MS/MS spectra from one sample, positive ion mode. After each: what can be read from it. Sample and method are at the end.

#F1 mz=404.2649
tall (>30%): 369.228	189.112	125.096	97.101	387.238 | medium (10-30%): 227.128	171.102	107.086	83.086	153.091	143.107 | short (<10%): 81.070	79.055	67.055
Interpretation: Fragments: 369.228 C20H33O6+, 189.112 C9H17O4+. Ion C20H38NO7+, likely [M+NH4]+ of C20H34O7; structure open. Estimated probability 0.94. tR 4.8 min.

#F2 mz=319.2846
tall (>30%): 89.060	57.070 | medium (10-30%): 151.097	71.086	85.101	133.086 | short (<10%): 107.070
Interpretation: Main product ions: 151.097 C6H15O4+, 107.070 C4H11O3+, 85.101 C6H13+, 71.086 C5H11+, 57.070 C4H9+. Level 2: Triethylene Glycol Monododecyl Ether | C18H38O4 | [M+H]+ | C(CCCCC)CCCCCCOCCOCCOCCO Chain, branch and double-bond positions are not determined. tR 5.1 min.

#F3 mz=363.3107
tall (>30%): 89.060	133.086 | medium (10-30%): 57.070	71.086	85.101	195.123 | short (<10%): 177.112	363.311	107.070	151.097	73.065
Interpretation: Level 2: 3,6,9,12-Tetraoxatetracosan-1-ol | C20H42O5 | [M+H]+ | CCCCCCCCCCCCOCCOCCOCCOCCO The spectrum does not place double bonds or branches. tR 5.1 min.

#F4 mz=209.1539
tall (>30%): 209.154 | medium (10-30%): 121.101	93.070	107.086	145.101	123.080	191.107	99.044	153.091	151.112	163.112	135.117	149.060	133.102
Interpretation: Composition C13H21O2+; not identified further. Estimated probability 1.00. tR 4.7 min.

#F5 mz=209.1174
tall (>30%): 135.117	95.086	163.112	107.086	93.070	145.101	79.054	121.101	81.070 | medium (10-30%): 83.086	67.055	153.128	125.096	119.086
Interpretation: Peaks explained: 163.112 C11H15O+, 145.101 C11H13+, 135.117 C10H15+, 107.086 C8H11+, 95.086 C7H11+, 93.070 C7H9+. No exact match. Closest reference: Dihydroactinidiolide, CC1(C)CCCC2(C)OC(=O)C=C12 ([M+H]+ 181.1223), shifted by +27.9949 (+CO). Formula C12H16O3, [M+H]+. The scaffold is a hypothesis. tR 4.6 min.

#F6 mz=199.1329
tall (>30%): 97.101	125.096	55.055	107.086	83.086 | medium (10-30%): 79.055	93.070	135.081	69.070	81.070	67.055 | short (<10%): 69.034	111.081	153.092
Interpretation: Main product ions: 125.096 C8H13O+, 97.101 C7H13+, 55.055 C4H7+. Composition C11H19O3+; not identified further. Estimated probability 1.00. tR 5.1 min.
Candidates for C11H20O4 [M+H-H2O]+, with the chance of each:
- 0.28 azelaic acid monoethyl ester, CCOC(=O)CCCCCCCC(=O)O
- 0.72 something else

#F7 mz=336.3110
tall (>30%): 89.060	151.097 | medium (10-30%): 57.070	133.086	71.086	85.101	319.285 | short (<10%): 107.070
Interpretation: Triethylene Glycol Monododecyl Ether, CCCCCCCCCCCCOCCOCCOCCO or a close isomer (C18H38O4, [M+NH4]+). Estimated probability 0.93. tR 5.1 min.
Candidates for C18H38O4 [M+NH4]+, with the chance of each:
- 0.35 Triethylene Glycol Monododecyl Ether, CCCCCCCCCCCCOCCOCCOCCO
- 0.06 2-[2-[2-(10-methylundecoxy)ethoxy]ethoxy]ethanol, CC(C)CCCCCCCCCOCCOCCOCCO
- 0.05 2-[2-[2-(3-methylundecoxy)ethoxy]ethoxy]ethanol, CCCCCCCCC(C)CCOCCOCCOCCO
- 0.04 2-[2-[2-(9-methylundecoxy)ethoxy]ethoxy]ethanol, CCC(C)CCCCCCCCOCCOCCOCCO
- 0.03 2-[2-[2-(5-methylundecoxy)ethoxy]ethoxy]ethanol, CCCCCCC(C)CCCCOCCOCCOCCO
- 0.47 something else

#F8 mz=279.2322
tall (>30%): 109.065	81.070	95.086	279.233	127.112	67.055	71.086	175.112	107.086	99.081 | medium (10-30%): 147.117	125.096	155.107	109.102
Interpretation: Composition C18H31O2+; not identified further. Estimated probability 1.00. tR 4.6 min.

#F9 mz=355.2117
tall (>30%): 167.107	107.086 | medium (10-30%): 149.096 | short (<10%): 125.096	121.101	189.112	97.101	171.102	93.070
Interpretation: Fragment formulas: 167.107 C10H15O2+, 149.096 C10H13O+, 125.096 C8H13O+, 107.086 C8H11+. Ion C19H31O6+, likely [M+H]+ of C19H30O6; structure open. Estimated probability 0.90. tR 4.3 min.

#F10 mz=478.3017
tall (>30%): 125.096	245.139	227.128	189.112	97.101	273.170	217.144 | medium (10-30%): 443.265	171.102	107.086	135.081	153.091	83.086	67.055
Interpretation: Peaks explained: 245.139 C12H21O5+, 227.128 C12H19O4+, 125.096 C8H13O+. Ion C23H44NO9+, likely [M+NH4]+ of C23H40O9; structure open. Likely class: Glycerolipids. Estimated probability 0.99. tR 4.7 min.
Candidates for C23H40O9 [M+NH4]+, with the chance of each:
- 0.08 CCOC(=O)CCCCCCCC(=O)OCC(O)COC(=O)CCCCCCCC(=O)O (in silico)
- 0.06 CCOC(=O)CCCCCCCC(=O)OCC(CO)OC(=O)CCCCCCCC(=O)O (in silico)
- 0.03 CCOC(=O)CCCCCCCC(=O)OC(CO)COC(=O)CCCCCCCC(=O)O (in silico)
- 0.83 something else

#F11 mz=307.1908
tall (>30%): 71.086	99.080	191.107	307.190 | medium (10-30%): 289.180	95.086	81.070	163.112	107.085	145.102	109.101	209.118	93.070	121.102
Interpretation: Fragments: 289.180 C18H25O3+, 191.107 C12H15O2+, 99.080 C6H11O+, 95.086 C7H11+, 81.070 C6H9+, 71.086 C5H11+. Composition C18H27O4+; not identified further. Estimated probability 1.00. tR 5.0 min.

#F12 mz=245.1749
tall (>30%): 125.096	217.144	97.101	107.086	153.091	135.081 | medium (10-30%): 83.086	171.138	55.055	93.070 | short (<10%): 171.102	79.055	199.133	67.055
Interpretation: [M+H]+ of Diethyl azelate (C13H24O4); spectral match. CCOC(=O)CCCCCCCC(=O)OCC. tR 5.1 min.

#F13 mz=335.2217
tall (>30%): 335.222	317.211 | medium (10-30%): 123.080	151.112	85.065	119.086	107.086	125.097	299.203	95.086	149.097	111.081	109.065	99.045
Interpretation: Composition C20H31O4+; not identified further. Estimated probability 0.99. tR 4.3 min.
Candidates, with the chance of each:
- 0.05 Tianchimycin A, CC1CC(C)C(O)C(C)C=CC(=O)OC(C)C(C)C=CC=CC1=O as [M+H]+
- 0.05 Narbonolide, CCC1OC(=O)C(C)C(=O)C(C)C(O)C(C)CC(C)C(=O)C=CC1C as [M+H-H2O]+
- 0.90 something else

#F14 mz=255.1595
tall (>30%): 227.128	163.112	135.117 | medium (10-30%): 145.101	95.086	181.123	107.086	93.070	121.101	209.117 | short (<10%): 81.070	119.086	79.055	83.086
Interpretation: Ion C14H23O4+, likely [M+H]+ of C14H22O4; structure open. Estimated probability 0.99. tR 4.5 min.

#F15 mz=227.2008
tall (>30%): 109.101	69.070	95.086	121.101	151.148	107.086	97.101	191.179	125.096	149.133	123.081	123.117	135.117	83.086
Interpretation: Peaks explained: 109.101 C8H13+, 95.086 C7H11+, 69.070 C5H9+. Ion C14H27O2+, likely [M+H]+ of C14H26O2; structure open. Estimated probability 0.92. tR 4.8 min.

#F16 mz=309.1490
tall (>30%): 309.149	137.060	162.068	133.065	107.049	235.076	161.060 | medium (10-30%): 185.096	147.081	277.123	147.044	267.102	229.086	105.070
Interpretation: Fragments: 137.060 C8H9O2+, 133.065 C9H9O+. Composition C20H21O3+; not identified further. Estimated probability 0.98. tR 4.4 min.

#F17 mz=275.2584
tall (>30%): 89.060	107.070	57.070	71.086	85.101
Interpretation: Main product ions: 107.070 C4H11O3+, 71.086 C5H11+, 57.070 C4H9+. Composition C16H35O3+; not identified further. Estimated probability 1.00. tR 5.0 min.

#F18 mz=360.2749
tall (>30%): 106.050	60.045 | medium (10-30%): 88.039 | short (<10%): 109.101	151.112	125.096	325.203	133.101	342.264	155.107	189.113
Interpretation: Ion C19H38NO5+, likely [M+H]+ of C19H37NO5; structure open. Estimated probability 0.99. tR 4.9 min.
Candidates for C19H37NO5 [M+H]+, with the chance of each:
- 0.10 O=C(CCCCCCCCCCCCCCCO)NC(CO)C(=O)O (in silico)
- 0.04 3-hydroxyhexadecanoyl serine, CCCCCCCCCCCCCC(O)CC(=O)NC(CO)C(=O)O (in silico)
- 0.86 something else

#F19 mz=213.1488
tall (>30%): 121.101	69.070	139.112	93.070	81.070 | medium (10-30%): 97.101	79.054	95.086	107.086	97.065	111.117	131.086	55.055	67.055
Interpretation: Composition C12H21O3+; not identified further. Estimated probability 1.00. tR 4.3 min.

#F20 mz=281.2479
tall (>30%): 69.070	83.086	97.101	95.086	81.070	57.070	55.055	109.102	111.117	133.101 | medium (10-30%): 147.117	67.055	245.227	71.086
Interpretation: Assigned ions: 97.101 C7H13+, 95.086 C7H11+, 83.086 C6H11+, 81.070 C6H9+, 69.070 C5H9+, 57.070 C4H9+. Composition C18H33O2+; not identified further. Likely class: Fatty Acyls. Estimated probability 1.00. tR 4.8 min.

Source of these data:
Species: Homo sapiens
MS platform: Q Exactive
Run details: material: skin swab
Project: Pharm vs Control Skin study
Keywords: Skin, Metabolomics, Drugs
Repository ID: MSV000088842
